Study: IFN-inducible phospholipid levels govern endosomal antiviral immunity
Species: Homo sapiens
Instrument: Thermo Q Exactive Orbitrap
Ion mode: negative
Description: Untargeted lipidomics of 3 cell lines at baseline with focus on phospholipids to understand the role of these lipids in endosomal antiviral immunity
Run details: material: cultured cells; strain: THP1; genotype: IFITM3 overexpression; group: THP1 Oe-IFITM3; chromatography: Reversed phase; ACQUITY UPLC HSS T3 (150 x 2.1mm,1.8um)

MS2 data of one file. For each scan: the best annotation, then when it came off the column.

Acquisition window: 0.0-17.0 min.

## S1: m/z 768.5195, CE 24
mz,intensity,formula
61.9870,8,
92.0751,7,
140.0114,6,
253.2170,16,C16H29O2-
281.2186,5,
281.2493,100,C18H33O2-
282.2508,14,
283.2642,23,C18H35O2-
305.2493,76,C20H33O2-
306.2543,13,
436.2849,5,C21H43NO6P-
700.5300,20,C39H75NO7P-
701.5282,9,
ID: Ion formula C40H76NNaO9P-; adduct and structure open. Class: Glycerophospholipids. This ion alone may not settle the call. (p = 0.98). tR 882 s.

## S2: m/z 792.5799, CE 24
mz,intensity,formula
59.0124,11,
61.9870,25,
227.2024,9,C14H27O2-
253.2188,17,
255.2337,100,C16H31O2-
256.2373,11,
267.2336,11,C17H31O2-
277.2183,10,C18H29O2-
283.2659,24,
305.2496,18,C20H33O2-
329.2493,37,C22H33O2-
480.3122,8,
718.5397,17,C39H77NO8P-
719.5453,11,
ID: PC 16:0_16:0, C40H80NO8P, [M+CH3COO]-; phosphatidylcholine by its class-specific fragments. tR 845 s.

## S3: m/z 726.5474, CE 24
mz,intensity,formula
279.2337,100,C18H31O2-
280.2372,16,
281.2493,37,C18H33O2-
282.2530,6,
307.2655,5,C20H35O2-
464.3166,6,C23H47NO6P-
726.5471,10,C41H77NO7P- precursor
ID: C41H77NO7P-; most likely C41H78NO7P as [M-H]-. No structure assigned. Class: Glycerophospholipids. (p = 0.96). tR 885 s.

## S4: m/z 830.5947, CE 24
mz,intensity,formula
281.2493,100,C18H33O2-
282.2527,16,
770.5730,17,C43H81NO8P-
771.5763,7,
ID: phosphatidylcholine; PC 18:1_18:1; C44H84NO8P; [M+HCOO]-. tR 825 s.

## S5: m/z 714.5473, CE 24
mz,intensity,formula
92.0727,5,C3H10NO2-
267.2337,14,C17H31O2-
281.2493,100,C18H33O2-
282.2518,18,
450.3003,8,C22H45NO6P-
714.5445,9,C40H77NO7P- precursor
ID: C40H77NO7P-; most likely C40H78NO7P as [M-H]-. No structure assigned. Class: Glycerophospholipids. (p = 0.95). tR 909 s.

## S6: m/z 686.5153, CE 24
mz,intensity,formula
61.9870,24,
92.0722,7,C3H10NO2-
92.0772,5,
253.2178,60,C16H29O2-
254.2212,8,
267.2335,100,C17H31O2-
268.2371,19,
281.2493,62,C18H33O2-
282.2520,8,
352.8019,5,
436.2826,10,
506.3211,7,
686.5084,17,C38H73NO7P- precursor
ID: Ion formula C38H73NO7P-; adduct and structure open. Class: Glycerophospholipids. (p = 0.99). tR 852 s.

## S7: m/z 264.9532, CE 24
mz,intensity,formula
78.9578,9,
80.8976,7,
85.9237,6,
89.9912,6,
162.8923,7,
166.9747,100,C3H4O6P-
176.9358,16,H3O7P2-
177.8992,7,
234.8722,15,
ID: C3H7O10P2-; most likely C3H8O10P2 as [M-H]-. No structure assigned. Class: Organooxygen compounds. (p = 0.97). tR 931 s.
Candidates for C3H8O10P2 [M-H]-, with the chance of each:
- O=C(O)C(O)COP(=O)(O)OP(=O)(O)O: 21%
- 2,3-Bisphosphoglyceric acid, O=C(O)C(COP(=O)(O)O)OP(=O)(O)O: 21%
- none of these: 58%

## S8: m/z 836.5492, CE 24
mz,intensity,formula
78.9576,43,
80.9613,10,
152.9947,68,
283.2645,100,C18H35O2-
329.2482,34,
409.7684,12,
419.2584,72,C21H40O6P-
420.2612,17,
437.2680,28,C21H42O7P-
749.5130,30,C43H74O8P-
750.5070,15,
ID: Head-group and chain ions give phosphatidylserine: PS 18:0_22:5, C46H80NO10P, [M-H]-. tR 921 s.

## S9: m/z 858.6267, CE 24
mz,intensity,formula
61.9869,18,
92.0761,7,
112.9845,83,
114.1199,7,
127.0004,9,
150.9880,7,C3H3O7-
168.0426,9,C4H11NO4P-
281.2495,100,C18H33O2-
282.2533,14,
309.2810,58,C20H37O2-
310.2844,8,
601.0059,7,
798.6080,31,
799.6135,13,
ID: phosphatidylcholine; PC 18:1_20:1; C46H88NO8P; [M+HCOO]-. tR 902 s.

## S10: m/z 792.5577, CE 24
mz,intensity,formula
61.9870,9,
140.0110,6,
253.2176,9,C16H29O2-
255.2337,13,C16H31O2-
267.2337,12,C17H31O2-
268.2363,4,
281.2490,5,C18H33O2-
283.2650,46,C18H35O2-
284.2688,6,
285.2591,5,C21H33-
329.2494,100,C22H33O2-
330.2527,17,
480.3120,8,
792.5577,10,C45H79NO8P- precursor
ID: PE 18:0_22:5, C45H80NO8P, [M-H]-; phosphatidylethanolamine by its class-specific fragments. tR 821 s.

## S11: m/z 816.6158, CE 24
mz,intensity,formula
61.9869,10,
253.2190,4,
279.2338,59,C18H31O2-
280.2370,8,
281.2495,100,C18H33O2-
282.2529,17,
305.2498,12,C20H33O2-
306.2545,4,
307.2658,6,C20H35O2-
492.3438,5,
509.7276,4,
729.7637,4,
756.5930,33,C43H83NO7P-
757.5978,17,
ID: Ion formula C45H87NO9P-; adduct and structure open. Class: Glycerophospholipids. (p = 0.96). tR 905 s.

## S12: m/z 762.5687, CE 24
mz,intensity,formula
61.9870,16,
92.0754,14,
253.2176,100,C16H29O2-
254.2207,14,
255.2333,34,C16H31O2-
281.2495,56,C18H33O2-
436.2825,6,
466.3324,7,C23H49NO6P-
571.7041,4,
627.5217,6,
700.5288,12,C39H75NO7P-
702.5474,35,C39H77NO7P-
703.5549,15,
717.5585,5,
ID: Ion formula C41H81NO9P-; adduct and structure open. Class: Glycerophospholipids. (p = 0.94). tR 875 s.

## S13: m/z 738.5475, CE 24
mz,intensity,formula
61.9871,7,
92.0749,11,
227.2017,15,C14H27O2-
228.2043,10,
255.2318,8,
291.2309,9,
303.2323,9,
305.2497,100,C20H33O2-
306.2533,17,
393.1945,7,
447.2068,9,
450.3007,8,C22H45NO6P-
614.5962,9,
738.5449,15,C42H77NO7P- precursor
ID: C42H77NO7P-; most likely C42H78NO7P as [M-H]-. No structure assigned. Class: Glycerophospholipids. (p = 0.90). tR 871 s.

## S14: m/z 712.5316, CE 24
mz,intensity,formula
61.9869,8,
267.2330,8,C17H31O2-
279.2339,100,C18H31O2-
280.2387,15,
450.2997,7,C22H45NO6P-
579.1423,4,
712.5275,10,C40H75NO7P- precursor
ID: C40H75NO7P-; most likely C40H76NO7P as [M-H]-. No structure assigned. Class: Glycerophospholipids. (p = 0.96). tR 850 s.

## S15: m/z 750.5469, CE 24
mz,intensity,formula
259.2437,6,C19H31-
303.2338,100,C20H31O2-
304.2371,16,
464.3154,13,C23H47NO6P-
750.5452,8,C43H77NO7P- precursor
ID: C43H77NO7P-; most likely C43H78NO7P as [M-H]-. No structure assigned. Class: Glycerophospholipids. (p = 0.97). tR 864 s.

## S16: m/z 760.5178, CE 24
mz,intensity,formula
78.9576,55,
92.0730,34,
152.9949,99,
253.2175,40,C16H29O2-
255.2337,79,C16H31O2-
281.2500,31,C18H33O2-
283.2648,100,C18H35O2-
389.2092,17,
391.2264,52,C19H36O6P-
419.2571,54,C21H40O6P-
420.2615,18,
437.2698,28,C24H40NO4P-•
673.4861,85,
674.4832,29,
ID: Lipid: PS 34:1 (C40H76NO10P, [M-H]-). tR 920 s.

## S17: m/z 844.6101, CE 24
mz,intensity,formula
59.0125,7,
127.0003,5,
279.2335,5,C18H31O2-
281.2493,100,C18H33O2-
282.2527,14,
770.5728,17,C43H81NO8P-
771.5768,9,
ID: Lipid: PC 18:1_18:1 (C44H84NO8P, [M+CH3COO]-). tR 834 s.

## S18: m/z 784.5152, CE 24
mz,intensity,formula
61.9870,18,
92.0748,27,
140.0107,8,
253.2185,46,C16H29O2-
255.2340,45,C16H31O2-
279.2336,13,C18H31O2-
281.2494,100,C18H33O2-
282.2526,12,
283.2644,17,C18H35O2-
442.3949,9,
701.9209,10,
716.5228,33,
717.5282,11,
ID: Ion formula C40H76NNaO10P-; adduct and structure open. Class: Glycerophospholipids. This ion alone may not settle the call. (p = 0.90). tR 835 s.

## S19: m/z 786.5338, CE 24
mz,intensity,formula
78.9577,65,
92.0754,29,
152.9953,96,C3H6O5P-
279.2346,39,
281.2498,100,C18H33O2-
282.2513,15,
283.2650,100,C18H35O2-
284.2678,21,
417.2419,54,C21H38O6P-
419.2570,73,C21H40O6P-
420.2613,17,
435.2509,20,
699.5012,67,
700.4997,22,
ID: Fragments are those of a phosphatidylserine. Mass fits PS 36:2, C42H78NO10P, as [M-H]-. tR 920 s.

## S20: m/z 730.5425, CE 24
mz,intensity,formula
140.0112,6,C2H7NO4P-
267.2337,64,C17H31O2-
268.2368,9,
269.2493,33,C17H33O2-
281.2495,100,C18H33O2-
282.2528,13,
283.2640,22,C18H35O2-
284.2679,4,
295.2640,4,C19H35O2-
466.2907,4,
730.5439,17,C40H77NO8P- precursor
ID: Fragments are those of a phosphatidylethanolamine. Mass fits PE 35:1, C40H78NO8P, as [M-H]-. tR 867 s.

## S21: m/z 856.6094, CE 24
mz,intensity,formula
61.9871,76,
112.9844,98,
127.0003,62,
279.2324,83,
281.2499,100,C18H33O2-
282.2515,19,
303.2342,37,C20H31O2-
307.2657,52,C20H35O2-
327.2353,30,
331.8906,17,
575.7302,18,
766.6133,18,C45H85NO6P-
796.5850,47,
797.5878,21,
ID: Lipid: PC 18:1_20:2 (C46H86NO8P, [M+HCOO]-). tR 834 s.

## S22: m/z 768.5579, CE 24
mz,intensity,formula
61.9870,5,
281.2488,20,C18H33O2-
283.2650,33,C18H35O2-
284.2678,4,
305.2494,100,C20H33O2-
306.2527,16,
349.2759,4,C22H37O3-
700.5287,4,C39H75NO7P-
768.5580,9,C43H79NO8P- precursor
ID: Level 3: PE 18:0_20:3 | C43H80NO8P | [M-H]-. tR 872 s.

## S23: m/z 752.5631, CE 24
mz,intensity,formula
303.2335,7,C20H31O2-
305.2495,100,C20H33O2-
306.2530,16,
333.2802,6,C22H37O2-
464.3159,9,C23H47NO6P-
752.5626,8,C43H79NO7P- precursor
ID: Ion formula C43H79NO7P-; adduct and structure open. Class: Glycerophospholipids. (p = 1.00). tR 898 s.

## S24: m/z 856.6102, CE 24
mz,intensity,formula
61.9871,68,
92.0727,34,C3H10NO2-
112.9847,45,
127.0007,26,
169.1324,16,
279.2336,54,C18H31O2-
281.2493,56,C18H33O2-
283.2654,44,C18H35O2-
303.2330,18,C20H31O2-
305.2496,100,C20H33O2-
306.2513,26,
307.2635,28,
796.5833,63,
797.5854,22,
ID: Level 3: PC 38:3 | C46H86NO8P | [M+HCOO]-. Sum composition; the individual chains are not resolved. tR 857 s.

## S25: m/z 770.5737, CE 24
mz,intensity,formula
200.7600,7,
253.2182,14,C16H29O2-
255.2312,8,
281.2494,100,C18H33O2-
282.2518,26,
283.2642,13,C18H35O2-
305.2476,9,
306.2532,11,
307.2646,20,C20H35O2-
309.2799,38,C20H37O2-
310.2830,9,
355.8496,7,
462.8494,7,
597.4085,7,
ID: C43H81NO8P-; most likely C43H82NO8P as [M-H]-. No structure assigned. Class: Glycerophospholipids. (p = 0.93). tR 903 s.

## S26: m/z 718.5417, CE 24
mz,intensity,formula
61.9867,14,
92.0772,26,
192.7892,11,
194.8904,12,
253.2167,20,
255.2333,100,C16H31O2-
256.2374,15,
281.2486,29,C18H33O2-
282.2538,20,
283.2644,28,C18H35O2-
284.2666,19,
ID: Ion formula C39H77NO8P-; adduct and structure open. Class: Glycerophospholipids. (p = 0.99). tR 909 s.

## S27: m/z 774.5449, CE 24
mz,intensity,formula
92.0747,6,
229.1965,7,C17H25-
253.2179,19,
281.2494,30,
282.2535,5,
283.2436,47,C21H31-
284.2479,8,
327.2337,100,C22H31O2-
328.2372,18,
446.3077,9,
464.3156,34,C23H47NO6P-
714.5491,8,
715.5759,20,
774.5449,15,C45H77NO7P- precursor
ID: [M-H]- of C45H78NO7P. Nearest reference: PE O-40:7; the fit is partial. Class: ether phosphatidylethanolamine. tR 828 s.

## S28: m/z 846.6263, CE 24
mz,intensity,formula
59.0125,9,
127.0002,7,
281.2494,100,C18H33O2-
282.2526,16,
283.2647,26,C18H35O2-
772.5876,20,C43H83NO8P-
773.5883,8,
ID: Fragments are those of a phosphatidylcholine. Mass fits PC 18:0_18:1, C44H86NO8P, as [M+CH3COO]-. tR 911 s.

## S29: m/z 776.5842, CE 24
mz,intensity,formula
59.0125,9,
253.2178,100,C16H29O2-
254.2211,15,
255.2334,14,C16H31O2-
281.2489,12,C18H33O2-
283.2426,4,
327.2337,9,C22H31O2-
466.3311,5,C23H49NO6P-
702.5472,15,C39H77NO7P-
703.5526,7,
716.5203,6,
ID: Ion formula C42H83NO9P-; adduct and structure open. Class: Glycerophospholipids. (p = 0.99). tR 824 s.
